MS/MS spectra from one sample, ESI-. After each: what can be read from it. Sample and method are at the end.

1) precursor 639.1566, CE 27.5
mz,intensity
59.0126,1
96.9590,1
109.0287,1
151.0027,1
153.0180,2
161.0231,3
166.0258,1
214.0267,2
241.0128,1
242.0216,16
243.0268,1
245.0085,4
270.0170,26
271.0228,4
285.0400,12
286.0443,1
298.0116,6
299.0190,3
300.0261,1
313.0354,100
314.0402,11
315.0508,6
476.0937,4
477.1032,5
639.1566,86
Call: Isorhamnetin-3,7-di-O-glucoside, COc1cc(-c2oc3cc(OC4OC(CO)C(O)C(O)C4O)cc(O)c3c(=O)c2OC2OC(CO)C(O)C(O)C2O)ccc1O or a close isomer (C28H32O17, [M-H]-). Class: Flavonoids. (p = 0.94).
Fragment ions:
- m/z 285.0400 C15H9O6-
- m/z 313.0354 C16H9O7-
- m/z 315.0508 C16H11O7-
- m/z 477.1032 C22H21O12-
- m/z 639.1566 C28H31O17- (precursor)
Possible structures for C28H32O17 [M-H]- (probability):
- Isorhamnetin-3,7-di-O-glucoside, COc1cc(-c2oc3cc(OC4OC(CO)C(O)C(O)C4O)cc(O)c3c(=O)c2OC2OC(CO)C(O)C(O)C2O)ccc1O 13%
- something else 87%

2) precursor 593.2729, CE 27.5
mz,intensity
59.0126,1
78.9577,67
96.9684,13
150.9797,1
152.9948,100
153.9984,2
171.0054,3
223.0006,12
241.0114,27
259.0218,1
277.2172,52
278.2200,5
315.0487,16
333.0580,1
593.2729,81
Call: LPI 18:3, C27H47O12P, [M-H]-; lysophosphatidylinositol by its class-specific fragments. Double-bond position and branching are not determined.
Fragment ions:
- m/z 241.0114 C6H10O8P-
- m/z 277.2172 C18H29O2-
- m/z 315.0487 C9H16O10P-
- m/z 593.2729 C27H46O12P- (precursor)

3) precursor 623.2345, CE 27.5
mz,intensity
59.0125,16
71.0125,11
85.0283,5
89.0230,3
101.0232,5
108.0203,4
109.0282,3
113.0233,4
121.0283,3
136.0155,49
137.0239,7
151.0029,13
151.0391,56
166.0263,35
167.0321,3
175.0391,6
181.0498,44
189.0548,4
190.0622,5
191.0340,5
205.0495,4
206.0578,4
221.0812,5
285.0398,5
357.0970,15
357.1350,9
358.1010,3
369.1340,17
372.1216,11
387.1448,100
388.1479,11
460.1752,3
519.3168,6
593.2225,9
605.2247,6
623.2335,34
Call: Ion C33H29F2N8O3-; neutral C33H30F2N8O3, RDBE 22; structure open.
Fragment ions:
- m/z 137.0239 C7H5O3-
- m/z 166.0263 C6H4N3O3-
- m/z 190.0622 C9H8N3O2-
- m/z 206.0578 C9H8N3O3-
- m/z 357.0970 C21H11F2N4-
- m/z 593.2225 C32H27F2N8O2- (loss of CH2O)
- m/z 605.2247 C33H27F2N8O2- (loss of H2O)
- m/z 623.2335 C33H29F2N8O3- (precursor)

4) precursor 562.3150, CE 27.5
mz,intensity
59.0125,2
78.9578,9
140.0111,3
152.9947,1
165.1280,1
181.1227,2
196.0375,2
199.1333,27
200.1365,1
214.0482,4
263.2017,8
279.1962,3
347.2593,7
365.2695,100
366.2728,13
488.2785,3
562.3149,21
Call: Likely formula C27H50NO9P ([M-H]-, ion C27H49NO9P-). Class: Glycerophospholipids. (p = 0.97).
Fragment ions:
- m/z 199.1333 C11H19O3-
- m/z 214.0482 C5H13NO6P-
- m/z 263.2017 C17H27O2-
- m/z 347.2593 C22H35O3-
- m/z 365.2695 C22H37O4-
- m/z 562.3149 C27H49NO9P- (precursor)

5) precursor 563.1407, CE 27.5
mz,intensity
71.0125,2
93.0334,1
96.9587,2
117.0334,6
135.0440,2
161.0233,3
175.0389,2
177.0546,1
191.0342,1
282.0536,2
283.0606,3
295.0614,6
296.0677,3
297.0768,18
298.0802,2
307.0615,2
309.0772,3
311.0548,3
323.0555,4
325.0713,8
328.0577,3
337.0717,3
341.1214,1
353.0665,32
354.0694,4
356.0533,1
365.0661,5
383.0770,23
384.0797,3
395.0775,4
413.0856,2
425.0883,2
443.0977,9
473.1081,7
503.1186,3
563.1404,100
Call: O=c1cc(-c2ccc(O)cc2)oc2c(C3OC(CO)C(O)C(O)C3O)c(O)c(C3OC(CO)C(O)C3O)c(O)c12 or a close isomer (C26H28O14, [M-H]-). (p = 1.00).
Fragment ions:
- m/z 283.0606 C16H11O5-
- m/z 295.0614 C17H11O5-
- m/z 297.0768 C17H13O5-
- m/z 307.0615 C18H11O5-
- m/z 309.0772 C18H13O5-
- m/z 323.0555 C18H11O6-
- m/z 325.0713 C18H13O6-
- m/z 337.0717 C19H13O6-
- m/z 353.0665 C19H13O7-
- m/z 365.0661 C20H13O7-
- m/z 383.0770 C20H15O8-
- m/z 395.0775 C21H15O8-
- m/z 425.0883 C22H17O9-
- m/z 443.0977 C22H19O10-
- m/z 473.1081 C23H21O11- (loss of C3H6O3)
- m/z 503.1186 C24H23O12- (loss of C2H4O2)
- m/z 563.1404 C26H27O14- (precursor)
Possible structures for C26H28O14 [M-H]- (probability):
- Schaftoside, O=c1cc(-c2ccc(O)cc2)oc2c(C3OCC(O)C(O)C3O)c(O)c(C3OC(CO)C(O)C(O)C3O)c(O)c12 14%
- Isoschaftoside, O=c1cc(-c2ccc(O)cc2)oc2c(C3OC(CO)C(O)C(O)C3O)c(O)c(C3OCC(O)C(O)C3O)c(O)c12 11%
- Apigenin 6-C-glucoside 8-C-arabinoside, O=c1cc(-c2ccc(O)cc2)oc2c(C3OC(CO)C(O)C3O)c(O)c(C3OC(CO)C(O)C(O)C3O)c(O)c12 5%
- O=c1cc(-c2ccc(O)cc2)oc2c(C3OC(CO)C(O)C(O)C3O)c(O)c(C3OC(CO)C(O)C3O)c(O)c12 3%
- something else 67%

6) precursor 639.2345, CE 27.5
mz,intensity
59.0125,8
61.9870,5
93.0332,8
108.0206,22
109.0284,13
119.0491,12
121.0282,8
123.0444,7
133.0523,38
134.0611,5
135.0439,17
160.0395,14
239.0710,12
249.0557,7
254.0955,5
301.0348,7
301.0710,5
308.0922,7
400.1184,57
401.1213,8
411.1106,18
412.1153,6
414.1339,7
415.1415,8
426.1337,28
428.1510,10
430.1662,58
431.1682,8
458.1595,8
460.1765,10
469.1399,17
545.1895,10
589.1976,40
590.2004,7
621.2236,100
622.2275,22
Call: C29H32FN8O8- fits the precursor and fragments; [M-H]- of C29H33FN8O8. Structure not assigned.
Fragment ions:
- m/z 108.0206 C4H2N3O-
- m/z 109.0284 C4H3N3O-•
- m/z 123.0444 C7H7O2-
- m/z 133.0523 C6H5N4-
- m/z 134.0611 C8H8NO-
- m/z 249.0557 C16H9O3-
- m/z 254.0955 C11H13FN3O3-
- m/z 301.0710 C9H10FN6O5-
- m/z 308.0922 C11H11FN7O3-
- m/z 545.1895 C26H25N8O6- (loss of C3H7FO2)
- m/z 589.1976 C28H26FN8O6- (loss of CH6O2)
- m/z 621.2236 C29H30FN8O7- (loss of H2O)

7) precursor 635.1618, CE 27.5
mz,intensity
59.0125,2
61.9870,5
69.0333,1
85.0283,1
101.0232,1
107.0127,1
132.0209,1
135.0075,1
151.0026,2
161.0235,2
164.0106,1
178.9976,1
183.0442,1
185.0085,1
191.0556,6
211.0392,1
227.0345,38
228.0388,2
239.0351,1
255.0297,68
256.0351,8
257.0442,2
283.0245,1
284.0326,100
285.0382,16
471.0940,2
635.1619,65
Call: Likely formula C29H32O16 ([M-H]-, ion C29H31O16-). Class: Flavonoids. (p = 1.00).
Fragment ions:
- m/z 191.0556 C7H11O6-
- m/z 227.0345 C13H7O4-
- m/z 284.0326 C15H8O6-•
- m/z 635.1619 C29H31O16- (precursor)
Possible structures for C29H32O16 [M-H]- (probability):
- CC(=O)OCC1OC(Oc2c(-c3ccc(O)cc3)oc3cc(O)cc(O)c3c2=O)C(OC2OC(C)C(O)C(O)C2O)C(O)C1O (in silico) 13%
- Multiflorin A, CC(=O)OCC1OC(OC2C(C)OC(Oc3c(-c4ccc(O)cc4)oc4cc(O)cc(O)c4c3=O)C(O)C2O)C(O)C(O)C1O 4%
- something else 83%

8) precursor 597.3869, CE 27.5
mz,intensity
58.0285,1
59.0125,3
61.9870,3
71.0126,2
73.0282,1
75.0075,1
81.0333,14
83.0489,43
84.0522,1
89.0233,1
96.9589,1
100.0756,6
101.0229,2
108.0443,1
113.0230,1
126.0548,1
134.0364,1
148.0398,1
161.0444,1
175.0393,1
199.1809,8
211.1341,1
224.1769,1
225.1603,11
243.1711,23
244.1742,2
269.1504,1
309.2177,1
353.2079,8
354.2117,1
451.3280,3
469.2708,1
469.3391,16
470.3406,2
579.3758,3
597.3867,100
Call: Likely formula C30H54N4O8 ([M-H]-, ion C30H53N4O8-). Class: Fatty Acyls. (p = 1.00).
Fragment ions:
- m/z 81.0333 C3H3N3-•
- m/z 199.1809 C11H23N2O-
- m/z 225.1603 C12H21N2O2-
- m/z 243.1711 C12H23N2O3-
- m/z 353.2079 C18H29N2O5-
- m/z 451.3280 C23H47O8-
- m/z 469.3391 C24H45N4O5-
- m/z 579.3758 C30H51N4O7- (loss of H2O)
- m/z 597.3867 C30H53N4O8- (precursor)
Possible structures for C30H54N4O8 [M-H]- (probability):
- O=C(O)CCCCC(=O)NCCCCCCNC(=O)CCCCC(=O)NCCCCCCNC(=O)CCCCC(=O)O (in silico) 16%
- O=C(O)CCCCCNC(=O)CCCCCNC(=O)CCCCCNC(=O)CCCCCNC(=O)CCCCC(=O)O 7%
- something else 77%

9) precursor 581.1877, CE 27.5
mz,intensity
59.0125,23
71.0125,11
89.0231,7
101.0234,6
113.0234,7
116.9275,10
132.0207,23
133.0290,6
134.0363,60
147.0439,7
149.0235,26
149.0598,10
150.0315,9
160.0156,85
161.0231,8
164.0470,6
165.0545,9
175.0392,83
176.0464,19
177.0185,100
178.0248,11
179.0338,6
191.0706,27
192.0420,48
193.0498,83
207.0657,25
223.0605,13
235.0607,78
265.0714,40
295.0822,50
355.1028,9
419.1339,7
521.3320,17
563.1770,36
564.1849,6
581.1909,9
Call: Formula C27H25F3N8O4 ([M-H]-), rings plus double bonds: 18. No structure assigned.
Fragment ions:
- m/z 176.0464 C8H6N3O2-
- m/z 265.0714 C12H8F3N4-
- m/z 295.0822 C13H10F3N4O-
- m/z 355.1028 C15H14F3N4O3-
- m/z 563.1770 C27H22F3N8O3- (loss of H2O)
- m/z 581.1909 C27H24F3N8O4- (precursor)

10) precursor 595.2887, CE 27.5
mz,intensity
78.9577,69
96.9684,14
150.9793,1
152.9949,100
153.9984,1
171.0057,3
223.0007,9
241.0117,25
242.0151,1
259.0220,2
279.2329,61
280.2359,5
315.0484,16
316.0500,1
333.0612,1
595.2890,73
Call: LPI 18:2, C27H49O12P, [M-H]-; lysophosphatidylinositol by its class-specific fragments.
Fragment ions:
- m/z 223.0007 C6H8O7P-
- m/z 241.0117 C6H10O8P-
- m/z 279.2329 C18H31O2-
- m/z 315.0484 C9H16O10P-
- m/z 595.2890 C27H48O12P- (precursor)

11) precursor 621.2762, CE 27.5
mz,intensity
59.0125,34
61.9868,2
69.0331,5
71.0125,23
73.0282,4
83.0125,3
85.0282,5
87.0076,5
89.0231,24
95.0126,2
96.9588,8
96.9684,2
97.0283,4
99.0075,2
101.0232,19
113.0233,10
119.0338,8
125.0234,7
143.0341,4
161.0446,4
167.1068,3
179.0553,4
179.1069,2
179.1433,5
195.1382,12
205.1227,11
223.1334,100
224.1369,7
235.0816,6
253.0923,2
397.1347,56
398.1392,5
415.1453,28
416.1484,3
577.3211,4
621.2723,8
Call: Composition C28H45O15-; not identified further. (p = 0.96).
Fragment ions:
- m/z 205.1227 C13H17O2-
- m/z 223.1334 C13H19O3-
- m/z 235.0816 C9H15O7-
- m/z 397.1347 C15H25O12-
- m/z 415.1453 C15H27O13-
- m/z 621.2723 C28H45O15- (precursor)

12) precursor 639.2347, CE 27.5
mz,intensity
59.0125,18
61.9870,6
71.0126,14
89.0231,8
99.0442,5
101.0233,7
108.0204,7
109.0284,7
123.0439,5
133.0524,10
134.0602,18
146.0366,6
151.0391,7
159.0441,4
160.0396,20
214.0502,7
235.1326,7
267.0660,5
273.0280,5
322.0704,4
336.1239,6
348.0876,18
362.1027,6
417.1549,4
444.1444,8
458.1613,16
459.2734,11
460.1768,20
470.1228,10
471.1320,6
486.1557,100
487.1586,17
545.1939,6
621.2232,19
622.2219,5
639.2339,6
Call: Likely formula C36H36N2O9 ([M-H]-, ion C36H35N2O9-). (p = 0.98).
Fragment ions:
- m/z 214.0502 C12H8NO3-
- m/z 267.0660 C16H11O4-
- m/z 336.1239 C20H18NO4-
- m/z 348.0876 C20H14NO5-
- m/z 362.1027 C21H16NO5-
- m/z 417.1549 C22H25O8-
- m/z 458.1613 C27H24NO6-
- m/z 460.1768 C27H26NO6-
- m/z 486.1557 C28H24NO7-
- m/z 545.1939 C30H29N2O8- (loss of C6H6O)
- m/z 621.2232 C36H33N2O8- (loss of H2O)
- m/z 639.2339 C36H35N2O9- (precursor)

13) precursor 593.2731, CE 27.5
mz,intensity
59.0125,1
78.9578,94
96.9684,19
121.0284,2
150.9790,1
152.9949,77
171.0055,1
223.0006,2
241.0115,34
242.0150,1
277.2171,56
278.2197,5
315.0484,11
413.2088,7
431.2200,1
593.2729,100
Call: Lipid: LPI 18:3 (C27H47O12P, [M-H]-).
Fragment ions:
- m/z 241.0115 C6H10O8P-
- m/z 277.2171 C18H29O2-
- m/z 315.0484 C9H16O10P-
- m/z 593.2729 C27H46O12P- (precursor)

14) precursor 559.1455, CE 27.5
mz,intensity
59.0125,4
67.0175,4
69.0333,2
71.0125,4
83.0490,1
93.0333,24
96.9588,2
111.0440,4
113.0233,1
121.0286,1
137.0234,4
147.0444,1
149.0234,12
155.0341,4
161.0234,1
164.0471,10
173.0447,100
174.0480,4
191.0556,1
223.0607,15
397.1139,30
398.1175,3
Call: [M-H]- of 5-O-caffeoyl-4-O-sinapoylquinic acid (C27H28O13); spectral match. COc1cc(C=CC(=O)OC2C(O)CC(O)(C(=O)O)CC2OC(=O)C=Cc2ccc(O)c(O)c2)cc(OC)c1O. Class: Organic oxygen compounds > Organooxygen compounds.
Fragment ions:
- m/z 147.0444 C9H7O2-
- m/z 191.0556 C7H11O6- quinate
- m/z 223.0607 C11H11O5-
- m/z 397.1139 C18H21O10-

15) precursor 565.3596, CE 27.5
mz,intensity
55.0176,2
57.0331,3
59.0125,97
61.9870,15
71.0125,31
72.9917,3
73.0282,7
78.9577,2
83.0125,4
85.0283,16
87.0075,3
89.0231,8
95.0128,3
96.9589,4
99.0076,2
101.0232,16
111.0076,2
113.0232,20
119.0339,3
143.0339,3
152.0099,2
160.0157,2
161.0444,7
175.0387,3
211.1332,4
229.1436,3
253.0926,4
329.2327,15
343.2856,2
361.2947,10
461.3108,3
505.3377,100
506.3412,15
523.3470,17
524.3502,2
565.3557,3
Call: Not annotated.

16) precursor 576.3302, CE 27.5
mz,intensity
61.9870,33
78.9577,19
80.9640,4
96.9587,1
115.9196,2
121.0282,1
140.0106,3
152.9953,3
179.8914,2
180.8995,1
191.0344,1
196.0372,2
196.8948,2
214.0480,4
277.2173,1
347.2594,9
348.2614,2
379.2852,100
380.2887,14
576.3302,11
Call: Composition C28H51NO9P-; not identified further. Class: Glycerophospholipids. (p = 0.92).
Fragment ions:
- m/z 214.0480 C5H13NO6P-
- m/z 347.2594 C22H35O3-
- m/z 379.2852 C23H39O4-
- m/z 576.3302 C28H51NO9P- (precursor)

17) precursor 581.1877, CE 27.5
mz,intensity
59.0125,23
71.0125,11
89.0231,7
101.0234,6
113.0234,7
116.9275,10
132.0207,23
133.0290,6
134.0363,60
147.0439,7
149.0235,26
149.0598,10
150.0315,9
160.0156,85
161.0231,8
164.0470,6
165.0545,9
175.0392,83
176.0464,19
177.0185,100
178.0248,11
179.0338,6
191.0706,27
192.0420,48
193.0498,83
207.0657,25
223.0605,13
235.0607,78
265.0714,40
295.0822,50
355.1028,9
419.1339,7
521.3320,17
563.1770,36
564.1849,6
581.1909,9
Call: Best formula C27H25F3N8O4 as [M-H]-; not identified further.
Fragment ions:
- m/z 176.0464 C8H6N3O2-
- m/z 265.0714 C12H8F3N4-
- m/z 295.0822 C13H10F3N4O-
- m/z 355.1028 C15H14F3N4O3-
- m/z 563.1770 C27H22F3N8O3- (loss of H2O)
- m/z 581.1909 C27H24F3N8O4- (precursor)

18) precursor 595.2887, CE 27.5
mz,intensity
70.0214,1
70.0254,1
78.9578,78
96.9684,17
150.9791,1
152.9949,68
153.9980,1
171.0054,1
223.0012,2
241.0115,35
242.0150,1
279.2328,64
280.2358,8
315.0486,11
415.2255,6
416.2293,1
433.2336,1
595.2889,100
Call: Lipid: LPI 18:2 (C27H49O12P, [M-H]-). The chain is known only by its carbons and double bonds.
Fragment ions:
- m/z 241.0115 C6H10O8P-
- m/z 279.2328 C18H31O2-
- m/z 315.0486 C9H16O10P-
- m/z 415.2255 C21H36O6P-
- m/z 595.2889 C27H48O12P- (precursor)

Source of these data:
Source given for the study: Portulaca oleracea
Mass spectrometer: Q Exactive
Data set: Reference metabolome of Portulaca oleracea, several tissues, redundant spectra removed
